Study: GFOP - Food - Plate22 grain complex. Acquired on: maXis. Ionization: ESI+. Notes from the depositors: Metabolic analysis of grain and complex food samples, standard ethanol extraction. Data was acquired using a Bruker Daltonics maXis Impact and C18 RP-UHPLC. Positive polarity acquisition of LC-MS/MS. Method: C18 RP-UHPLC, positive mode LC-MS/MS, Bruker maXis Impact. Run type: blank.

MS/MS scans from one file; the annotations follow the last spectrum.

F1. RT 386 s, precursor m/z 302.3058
302.305 100 precursor
284.295 21 C18H38NO+ (loss of H2O)
106.088 7
258.279 4 C16H36NO+ (loss of C2H4O)
88.077 4
F2. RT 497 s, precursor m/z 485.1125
485.112 100 precursor
301.061 10
223.064 7 C12H9FN2Na+
225.064 6
300.066 5
F3. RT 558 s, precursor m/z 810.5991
184.074 100
146.982 21 C2H5NaO4P+
810.607 20 precursor
627.534 12
751.518 8
605.563 6
185.079 6
628.532 6
673.612 5 C42H82NaO4+ (loss of C2H4NO4P)
86.096 4 C5H12N+
749.510 4
752.528 4
808.575 3
625.516 3
F4. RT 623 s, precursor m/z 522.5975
522.597 100 precursor
270.317 6 C18H40N+
520.582 4
381.328 2

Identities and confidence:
F1 (302.3058): Ion formula C18H40NO2+; adduct and structure open. Confidence 1.00.
F2 (485.1125): Ion formula C23H21F3N2NaO3S+; adduct and structure open. This ion alone may not settle the call.
F3 (810.5991): Ion formula C44H86NNaO8P+; adduct and structure open. Likely class: Glycerophospholipids. Confidence 0.95.
F4 (522.5975): Ion formula C36H76N+; adduct and structure open. Likely class: Organonitrogen compounds.
